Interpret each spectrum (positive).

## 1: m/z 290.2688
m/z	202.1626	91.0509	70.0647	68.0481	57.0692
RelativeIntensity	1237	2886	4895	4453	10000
ann	-	-	C4H8N+	C4H6N+	C4H9+
What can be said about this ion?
Ion formula C16H36NO3+; adduct and structure open. (p = 0.97). Eluted at 101 s.
Candidates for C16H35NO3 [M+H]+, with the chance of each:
2-[decyl-[2-(2-hydroxyethoxy)ethyl]amino]ethanol, CCCCCCCCCCN(CCO)CCOCCO: 0.22
2-[2-decoxyethyl(2-hydroxyethyl)amino]ethanol, CCCCCCCCCCOCCN(CCO)CCO: 0.09
something else: 0.69

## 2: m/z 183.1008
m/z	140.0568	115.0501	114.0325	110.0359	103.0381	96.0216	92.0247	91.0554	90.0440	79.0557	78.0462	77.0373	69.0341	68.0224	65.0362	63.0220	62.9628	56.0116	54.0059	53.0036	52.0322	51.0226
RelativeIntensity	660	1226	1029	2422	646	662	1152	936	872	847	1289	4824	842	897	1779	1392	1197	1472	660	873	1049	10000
ann	-	-	-	-	C4H7O3+ loss of C6H8	-	-	C7H7+ loss of C3H8O3	-	-	-	C6H5+	C4H5O+	-	-	C5H3+	-	-	-	C3HO+	-	C4H3+
What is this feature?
Ion C10H15O3+, likely [M+H]+ of C10H14O3; structure open. (p = 0.95). Eluted at 95 s.

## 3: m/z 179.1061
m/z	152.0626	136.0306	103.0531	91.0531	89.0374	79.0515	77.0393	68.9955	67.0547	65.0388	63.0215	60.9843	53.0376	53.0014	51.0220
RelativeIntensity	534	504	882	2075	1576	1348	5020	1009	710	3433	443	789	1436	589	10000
ann	-	-	C8H7+ loss of C3H8O2	C7H7+ loss of C4H8O2	C7H5+ loss of C4H10O2	-	C6H5+	C3HO2+	C5H7+	C5H5+	C5H3+	-	C4H5+	C3HO+	C4H3+
Which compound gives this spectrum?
Ion formula C11H15O2+; adduct and structure open. (p = 0.99). Eluted at 82 s.

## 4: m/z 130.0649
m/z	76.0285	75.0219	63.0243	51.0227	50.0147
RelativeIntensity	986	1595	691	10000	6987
ann	-	-	C5H3+ loss of C4H5N	C4H3+ loss of C5H5N	-
What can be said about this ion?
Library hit: Quinoline; C9H7N; [M+H]+; c1ccc2ncccc2c1. A positional isomer or stereoisomer could give the same spectrum. Class: Organoheterocyclic compounds > Quinolines and derivatives. Eluted at 79 s.

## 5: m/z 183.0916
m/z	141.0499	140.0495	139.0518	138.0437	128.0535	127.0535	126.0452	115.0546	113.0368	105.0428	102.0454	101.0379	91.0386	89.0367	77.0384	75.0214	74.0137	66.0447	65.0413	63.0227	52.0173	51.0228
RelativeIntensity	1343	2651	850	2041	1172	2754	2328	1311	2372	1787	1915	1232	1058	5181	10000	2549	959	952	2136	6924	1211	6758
ann	-	C10H6N+ loss of C2H5N	-	-	-	C10H7+ loss of C2H4N2	-	C9H7+ loss of C3H4N2	C9H5+ loss of C3H6N2	C6H5N2+ loss of C6H6	-	C8H5+ loss of C4H6N2	-	C7H5+ loss of C5H6N2	C6H5+	-	-	-	-	C5H3+	C3H2N+	C4H3+
Which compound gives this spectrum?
Ion C12H11N2+, likely [M+H]+ of C12H10N2; structure open. (p = 0.97). Eluted at 101 s.
Candidates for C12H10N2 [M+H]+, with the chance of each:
5,10-dihydrophenazine, c1ccc2c(c1)Nc1ccccc1N2: 0.07
9H-carbazol-3-amine, Nc1ccc2[nH]c3ccccc3c2c1: 0.05
something else: 0.88

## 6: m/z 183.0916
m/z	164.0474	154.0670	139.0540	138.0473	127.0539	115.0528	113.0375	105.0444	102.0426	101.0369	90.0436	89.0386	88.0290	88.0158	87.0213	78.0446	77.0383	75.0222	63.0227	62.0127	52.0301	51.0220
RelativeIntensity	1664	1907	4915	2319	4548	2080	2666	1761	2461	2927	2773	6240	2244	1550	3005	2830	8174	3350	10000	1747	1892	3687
ann	-	-	C11H7+ loss of CH4N2	-	C10H7+ loss of C2H4N2	C9H7+ loss of C3H4N2	C9H5+ loss of C3H6N2	C6H5N2+ loss of C6H6	-	C8H5+ loss of C4H6N2	-	C7H5+ loss of C5H6N2	-	-	-	-	C6H5+	-	C5H3+	-	-	C4H3+
What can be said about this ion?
Ion C12H11N2+, likely [M+H]+ of C12H10N2; structure open. (p = 0.97). Eluted at 102 s.
Candidates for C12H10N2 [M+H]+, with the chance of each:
5,10-dihydrophenazine, c1ccc2c(c1)Nc1ccccc1N2: 0.07
9H-carbazol-3-amine, Nc1ccc2[nH]c3ccccc3c2c1: 0.05
something else: 0.88

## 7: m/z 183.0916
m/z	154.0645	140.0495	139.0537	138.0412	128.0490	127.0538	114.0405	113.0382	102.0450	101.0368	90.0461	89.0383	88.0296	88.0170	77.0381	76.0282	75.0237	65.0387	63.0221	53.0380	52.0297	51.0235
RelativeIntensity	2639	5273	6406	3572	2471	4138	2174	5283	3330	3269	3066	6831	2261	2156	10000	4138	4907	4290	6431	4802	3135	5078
ann	C11H8N+ loss of CH3N	C10H6N+ loss of C2H5N	C11H7+ loss of CH4N2	-	C9H6N+ loss of C3H5N	C10H7+ loss of C2H4N2	-	C9H5+ loss of C3H6N2	-	C8H5+ loss of C4H6N2	-	C7H5+ loss of C5H6N2	-	-	C6H5+	-	-	C5H5+	C5H3+	C4H5+	-	C4H3+
Identity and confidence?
Ion C12H11N2+, likely [M+H]+ of C12H10N2; structure open. (p = 0.97). Eluted at 102 s.
Candidates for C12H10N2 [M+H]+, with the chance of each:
5,10-dihydrophenazine, c1ccc2c(c1)Nc1ccccc1N2: 0.07
9H-carbazol-3-amine, Nc1ccc2[nH]c3ccccc3c2c1: 0.05
something else: 0.88

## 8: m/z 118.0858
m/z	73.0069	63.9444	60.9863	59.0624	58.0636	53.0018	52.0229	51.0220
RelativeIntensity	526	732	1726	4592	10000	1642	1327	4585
ann	-	-	-	-	C3H8N+ loss of C2H4O2	C3HO+ loss of C2H11NO	-	C4H3+ loss of CH9NO2
What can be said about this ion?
Ion formula C5H12NO2+; adduct and structure open. (p = 0.97). Eluted at 95 s.

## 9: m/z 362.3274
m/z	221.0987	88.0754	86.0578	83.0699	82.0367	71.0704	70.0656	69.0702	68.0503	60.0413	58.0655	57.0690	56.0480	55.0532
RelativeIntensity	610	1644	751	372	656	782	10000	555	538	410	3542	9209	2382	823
ann	-	C4H10NO+	-	-	-	-	C4H8N+	C5H9+	C4H6N+	-	C3H8N+	C4H9+	C3H6N+	C4H7+
Which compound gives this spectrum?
Ion C20H44NO4+, likely [M+H]+ of C20H43NO4; structure open. Class: Organonitrogen compounds. (p = 0.93). Eluted at 115 s.
Candidates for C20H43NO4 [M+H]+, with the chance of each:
CCCCCCCCCCCCN(CCOCCO)CCOCCO: 0.22
CCCCCCCCCCCCOCCOCCN(CCO)CCO (in silico): 0.05
something else: 0.73

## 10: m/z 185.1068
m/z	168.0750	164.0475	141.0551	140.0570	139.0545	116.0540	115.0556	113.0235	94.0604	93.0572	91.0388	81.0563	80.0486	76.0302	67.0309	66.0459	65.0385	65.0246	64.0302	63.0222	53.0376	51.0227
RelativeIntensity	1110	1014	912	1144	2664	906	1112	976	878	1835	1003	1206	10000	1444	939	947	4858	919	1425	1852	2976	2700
ann	-	-	-	-	C11H7+ loss of CH6N2	-	-	-	-	-	-	-	C5H6N+	-	-	-	C5H5+	-	-	C5H3+	C4H5+	C4H3+
What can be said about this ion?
Ion C12H13N2+, likely [M+H]+ of C12H12N2; structure open. (p = 0.95). Eluted at 108 s.

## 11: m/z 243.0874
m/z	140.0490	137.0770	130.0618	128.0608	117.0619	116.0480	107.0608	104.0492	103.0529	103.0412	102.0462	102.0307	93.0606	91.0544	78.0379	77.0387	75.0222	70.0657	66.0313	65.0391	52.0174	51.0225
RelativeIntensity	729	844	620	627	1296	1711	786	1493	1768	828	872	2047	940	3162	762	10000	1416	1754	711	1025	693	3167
ann	-	-	-	-	-	C8H6N+	-	C7H6N+	C8H7+	-	-	-	-	C7H7+	-	C6H5+	-	-	-	C5H5+	C3H2N+	C4H3+
Identity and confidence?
C12H10N4O2, [M+H]+: lumichrome or an isomer (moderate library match). Cc1cc2nc3[nH]c(=O)[nH]c(=O)c3nc2cc1C. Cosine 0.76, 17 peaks. Eluted at 79 s.

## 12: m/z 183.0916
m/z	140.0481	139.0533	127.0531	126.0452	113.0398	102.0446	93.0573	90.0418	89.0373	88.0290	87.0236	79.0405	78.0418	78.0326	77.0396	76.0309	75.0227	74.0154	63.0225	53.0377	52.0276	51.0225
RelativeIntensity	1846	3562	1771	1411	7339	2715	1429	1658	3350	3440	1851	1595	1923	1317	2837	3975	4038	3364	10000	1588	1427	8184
ann	C10H6N+ loss of C2H5N	C11H7+ loss of CH4N2	C10H7+ loss of C2H4N2	-	C9H5+ loss of C3H6N2	-	-	-	C7H5+ loss of C5H6N2	-	-	-	-	-	C6H5+	-	-	-	C5H3+	C4H5+	-	C4H3+
What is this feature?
Ion C12H11N2+, likely [M+H]+ of C12H10N2; structure open. (p = 0.96). Eluted at 101 s.
Candidates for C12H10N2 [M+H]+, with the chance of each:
5,10-dihydrophenazine, c1ccc2c(c1)Nc1ccccc1N2: 0.07
9H-carbazol-3-amine, Nc1ccc2[nH]c3ccccc3c2c1: 0.05
something else: 0.88

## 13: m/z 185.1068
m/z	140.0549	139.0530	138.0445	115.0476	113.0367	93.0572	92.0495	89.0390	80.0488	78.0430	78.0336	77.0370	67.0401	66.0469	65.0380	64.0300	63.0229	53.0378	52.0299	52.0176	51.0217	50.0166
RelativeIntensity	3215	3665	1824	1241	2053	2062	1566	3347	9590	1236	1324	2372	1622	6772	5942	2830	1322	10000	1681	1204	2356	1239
ann	-	C11H7+ loss of CH6N2	-	-	C9H5+ loss of C3H8N2	-	C6H6N+ loss of C6H7N	C7H5+ loss of C5H8N2	C5H6N+	-	C5H4N+	C6H5+	-	-	C5H5+	-	C5H3+	C4H5+	-	C3H2N+	C4H3+	-
Identity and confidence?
Ion C12H13N2+, likely [M+H]+ of C12H12N2; structure open. (p = 0.97). Eluted at 109 s.

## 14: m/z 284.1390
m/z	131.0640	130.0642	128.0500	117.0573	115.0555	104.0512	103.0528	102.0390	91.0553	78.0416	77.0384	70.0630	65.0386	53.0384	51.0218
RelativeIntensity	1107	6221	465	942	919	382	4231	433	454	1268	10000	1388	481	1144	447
ann	-	C9H8N+	C9H6N+	-	C9H7+	-	C8H7+	-	C7H7+	-	C6H5+	-	C5H5+	C4H5+	C4H3+
Annotation?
C16H17N3O2, [M+H]+: cyclo(L-Trp-L-Pro) or an isomer (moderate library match). C12CCCN1C(=O)C(Cc1c[nH]c3ccccc13)NC2=O. Compound class: Organic acids and derivatives > Carboxylic acids and derivatives. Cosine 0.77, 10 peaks. Eluted at 80 s.

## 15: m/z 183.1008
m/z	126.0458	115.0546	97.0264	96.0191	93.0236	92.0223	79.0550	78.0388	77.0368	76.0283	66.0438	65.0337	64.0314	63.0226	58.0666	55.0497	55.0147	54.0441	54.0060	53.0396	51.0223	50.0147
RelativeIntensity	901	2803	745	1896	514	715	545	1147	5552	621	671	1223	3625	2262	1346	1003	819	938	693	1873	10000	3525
ann	-	C9H7+ loss of CH8O3	-	-	-	-	C6H7+	-	C6H5+	-	-	-	-	C5H3+	-	-	-	-	-	C4H5+	C4H3+	-
Best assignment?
Ion C10H15O3+, likely [M+H]+ of C10H14O3; structure open. (p = 0.92). Eluted at 94 s.

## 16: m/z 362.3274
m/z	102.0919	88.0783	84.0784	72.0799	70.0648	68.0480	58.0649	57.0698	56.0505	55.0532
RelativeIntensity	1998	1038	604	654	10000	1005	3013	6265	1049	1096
ann	C5H12NO+	-	-	C4H10N+	C4H8N+	C4H6N+	C3H8N+	C4H9+	C3H6N+	C4H7+
Identity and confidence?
Ion C20H44NO4+, likely [M+H]+ of C20H43NO4; structure open. (p = 0.94). Eluted at 116 s.
Candidates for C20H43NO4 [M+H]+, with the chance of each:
CCCCCCCCCCCCN(CCOCCO)CCOCCO: 0.22
CCCCCCCCCCCCOCCOCCN(CCO)CCO (in silico): 0.05
something else: 0.73

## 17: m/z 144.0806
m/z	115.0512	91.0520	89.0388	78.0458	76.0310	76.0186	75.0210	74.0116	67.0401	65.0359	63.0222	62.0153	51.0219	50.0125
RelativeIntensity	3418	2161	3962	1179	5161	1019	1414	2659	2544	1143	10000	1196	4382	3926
ann	-	-	C7H5+ loss of C3H5N	-	-	-	-	-	-	-	C5H3+ loss of C5H7N	-	C4H3+ loss of C6H7N	-
What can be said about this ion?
Ion formula C10H10N+; adduct and structure open. Class: Quinolines and derivatives. (p = 1.00). Eluted at 89 s.

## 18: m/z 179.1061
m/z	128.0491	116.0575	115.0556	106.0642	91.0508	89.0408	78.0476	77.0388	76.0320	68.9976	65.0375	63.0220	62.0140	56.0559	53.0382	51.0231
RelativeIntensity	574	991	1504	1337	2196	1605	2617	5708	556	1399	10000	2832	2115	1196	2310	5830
ann	-	-	-	-	-	-	-	C6H5+	-	C3HO2+	C5H5+	C5H3+	-	-	C4H5+	C4H3+
What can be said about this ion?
Ion formula C11H15O2+; adduct and structure open. (p = 0.99). Eluted at 83 s.

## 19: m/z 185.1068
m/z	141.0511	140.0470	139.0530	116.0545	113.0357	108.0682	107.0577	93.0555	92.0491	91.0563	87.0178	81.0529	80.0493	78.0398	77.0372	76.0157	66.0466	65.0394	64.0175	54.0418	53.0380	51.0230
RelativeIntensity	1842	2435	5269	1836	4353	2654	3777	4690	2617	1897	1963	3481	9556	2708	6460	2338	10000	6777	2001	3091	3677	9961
ann	-	-	C11H7+ loss of CH6N2	-	-	-	-	-	C6H6N+ loss of C6H7N	-	-	-	C5H6N+	-	C6H5+	-	-	C5H5+	C4H2N+	-	C4H5+	C4H3+
What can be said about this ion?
Ion C12H13N2+, likely [M+H]+ of C12H12N2; structure open. (p = 0.96). Eluted at 109 s.

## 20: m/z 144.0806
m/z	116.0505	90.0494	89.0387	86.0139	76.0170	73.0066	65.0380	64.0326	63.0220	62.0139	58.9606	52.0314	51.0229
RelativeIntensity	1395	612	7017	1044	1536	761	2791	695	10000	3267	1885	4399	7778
ann	C8H6N+ loss of C2H4	-	C7H5+ loss of C3H5N	-	-	-	C5H5+ loss of C5H5N	-	C5H3+ loss of C5H7N	-	-	-	C4H3+ loss of C6H7N
Best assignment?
Ion formula C10H10N+; adduct and structure open. (p = 0.99). Eluted at 88 s.

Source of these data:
Species: Antarctic bacteria
MS platform: Agilent QTOF
Preparation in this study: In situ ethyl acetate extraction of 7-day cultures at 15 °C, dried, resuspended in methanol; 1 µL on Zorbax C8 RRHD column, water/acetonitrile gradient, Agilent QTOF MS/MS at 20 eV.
This injection: medium: CGA
Title: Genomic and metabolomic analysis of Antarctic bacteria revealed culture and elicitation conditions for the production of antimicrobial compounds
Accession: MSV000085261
